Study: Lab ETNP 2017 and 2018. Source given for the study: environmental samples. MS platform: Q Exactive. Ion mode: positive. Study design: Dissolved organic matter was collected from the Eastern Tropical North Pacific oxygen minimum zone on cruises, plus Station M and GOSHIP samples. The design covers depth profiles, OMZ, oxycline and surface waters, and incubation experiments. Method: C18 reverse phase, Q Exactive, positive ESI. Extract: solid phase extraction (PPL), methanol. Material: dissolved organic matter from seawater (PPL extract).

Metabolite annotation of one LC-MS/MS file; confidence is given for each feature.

{"title": "F1", "precursor": 309.2061, "charge": "1+", "rt_seconds": 617, "data": [[85.0286, 54, "C4H5O2+"], [87.0442, 14, "C4H7O2+"], [115.0391, 90, "C5H7O3+"], [133.1013, 15, "C10H13+"], [165.0547, 23, "C9H9O3+"], [175.1119, 31, "C12H15O+"], [193.1225, 30, "C12H17O2+"], [221.1175, 100, "C13H17O3+ (loss of C5H12O)"], [253.1437, 32, "C14H21O4+ (loss of C4H8)"], [309.2075, 15, "C18H29O4+ (precursor)"]]}
C18H29O4+; most likely C18H28O4 as [M+H]+. No structure assigned. Estimated probability 0.83.

{"title": "F2", "precursor": 221.1174, "charge": "1+", "rt_seconds": 622, "data": [[105.0699, 3], [133.1012, 4], [137.0597, 12, "C8H9O2+ (loss of C5H8O)"], [161.0961, 100, "C11H13O+ (loss of C2H4O2)"], [165.0546, 63, "C9H9O3+ (loss of C4H8)"], [175.1118, 23, "C12H15O+ (loss of CH2O2)"], [179.1066, 53, "C11H15O2+ (loss of C2H2O)"], [193.1222, 3], [203.1066, 19, "C13H15O2+ (loss of H2O)"], [221.1173, 50, "C13H17O3+ (precursor)"]]}
Ion formula C13H17O3+; adduct and structure open. Estimated probability 1.00.

{"title": "F3", "precursor": 277.1800, "charge": "1+", "rt_seconds": 623, "data": [[137.0597, 3], [161.0604, 4, "C10H9O2+"], [161.0961, 100, "C11H13O+"], [163.0753, 8, "C10H11O2+"], [165.0546, 21, "C9H9O3+"], [175.1118, 27, "C12H15O+"], [179.1066, 14, "C11H15O2+ (loss of C6H10O)"], [203.1066, 67, "C13H15O2+ (loss of C4H10O)"], [219.1381, 10, "C14H19O2+ (loss of C3H6O)"], [221.1173, 46, "C13H17O3+ (loss of C4H8)"]]}
Ion formula C17H25O3+; adduct and structure open. Estimated probability 1.00.

{"title": "F4", "precursor": 280.2635, "charge": "1+", "rt_seconds": 625, "data": [[81.0701, 88, "C6H9+"], [83.0857, 50, "C6H11+"], [95.0856, 100, "C7H11+"], [97.1013, 38, "C7H13+"], [109.1013, 63, "C8H13+"], [123.1169, 32, "C9H15+"], [133.1013, 35, "C10H13+"], [245.2267, 60, "C18H29+ (loss of H2O + NH3)"], [263.2374, 62, "C18H31O+ (loss of NH3)"], [280.2633, 54, "C18H34NO+ (precursor)"]]}
Ion formula C18H34NO+; adduct and structure open. Likely class: Fatty Acyls. Estimated probability 0.99.

{"title": "F5", "precursor": 296.2585, "charge": "1+", "rt_seconds": 627, "data": [[81.0701, 76, "C6H9+"], [95.0856, 85, "C7H11+"], [107.0857, 41, "C8H11+"], [109.1012, 56, "C8H13+"], [121.1012, 52, "C9H13+"], [127.1119, 58, "C8H15O+"], [135.1170, 63, "C10H15+"], [261.2215, 46, "C18H29O+ (loss of H2O + NH3)"], [279.2321, 100, "C18H31O2+ (loss of NH3)"], [296.2603, 36, "C18H34NO2+ (precursor)"]]}
Ion formula C18H34NO2+; adduct and structure open. Estimated probability 0.98.

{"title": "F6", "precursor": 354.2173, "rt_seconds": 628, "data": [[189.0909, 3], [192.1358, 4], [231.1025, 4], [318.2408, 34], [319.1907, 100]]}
Not annotated.

{"title": "F7", "precursor": 280.2636, "charge": "1+", "rt_seconds": 630, "data": [[81.0701, 82, "C6H9+"], [83.0857, 53, "C6H11+"], [95.0856, 100, "C7H11+"], [97.1014, 40, "C7H13+"], [109.1013, 67, "C8H13+"], [121.1013, 32, "C9H13+"], [133.1012, 32, "C10H13+"], [245.2268, 61, "C18H29+ (loss of H2O + NH3)"], [263.2373, 58, "C18H31O+ (loss of NH3)"], [280.2635, 47, "C18H34NO+ (precursor)"]]}
Ion formula C18H34NO+; adduct and structure open. Likely class: Fatty Acyls. Estimated probability 0.99.

{"title": "F8", "precursor": 372.3474, "charge": "1+", "rt_seconds": 632, "data": [[81.0701, 63, "C6H9+"], [83.0857, 76, "C6H11+"], [91.0576, 70], [95.0856, 63, "C7H11+"], [97.1013, 100, "C7H13+"], [109.1012, 45, "C8H13+"], [111.1168, 55, "C8H15+"], [283.2638, 30, "C18H35O2+ (loss of C4H11NO)"], [286.0104, 49], [319.3004, 47, "C22H39O+ (loss of 2 H2O + NH3)"]]}
Ion formula C22H46NO3+; adduct and structure open. Estimated probability 0.99.

{"title": "F9", "precursor": 253.1436, "charge": "1+", "rt_seconds": 635, "data": [[83.0866, 6, "C6H11+"], [95.0857, 4], [115.0391, 7, "C5H7O3+"], [137.0598, 17, "C8H9O2+"], [151.1119, 3], [165.0549, 11, "C9H9O3+ (loss of C5H12O)"], [165.1276, 4, "C11H17O+ (loss of C3H4O3)"], [193.1225, 100, "C12H17O2+ (loss of C2H4O2)"], [221.1176, 89, "C13H17O3+ (loss of CH4O)"], [253.1426, 14, "C14H21O4+ (precursor)"]]}
Ion formula C14H21O4+; adduct and structure open. May be an in-source fragment. Estimated probability 1.00.

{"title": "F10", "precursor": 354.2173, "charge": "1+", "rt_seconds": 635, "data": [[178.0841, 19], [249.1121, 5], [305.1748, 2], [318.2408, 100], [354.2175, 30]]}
Unknown.

{"title": "F11", "precursor": 332.3313, "charge": "1+", "rt_seconds": 638, "data": [[91.0543, 44, "C7H7+"], [240.2688, 27, "C16H34N+ (loss of C7H8)"], [332.3316, 100, "C23H42N+ (precursor)"]]}
Benzyl-dimethyl-tetradecylammonium, CCCCCCCCCCCCCC[N+](C)(C)Cc1ccccc1 or a close isomer (C23H42N, [M]+). Likely class: Benzene and substituted derivatives. Estimated probability 0.99.
Candidates for C23H42N [M]+, with the chance of each: Benzyl-dimethyl-tetradecylammonium, CCCCCCCCCCCCCC[N+](C)(C)Cc1ccccc1: 99%; other: 1%

{"title": "F12", "precursor": 280.2636, "charge": "1+", "rt_seconds": 639, "data": [[81.0701, 100, "C6H9+"], [83.0857, 53, "C6H11+"], [95.0856, 99, "C7H11+"], [97.1013, 48, "C7H13+"], [109.1013, 74, "C8H13+"], [149.0236, 47], [150.0268, 53], [245.2266, 58, "C18H29+ (loss of H2O + NH3)"], [263.2376, 56, "C18H31O+ (loss of NH3)"], [280.2630, 42, "C18H34NO+ (precursor)"]]}
Ion formula C18H34NO+; adduct and structure open. Estimated probability 0.99.
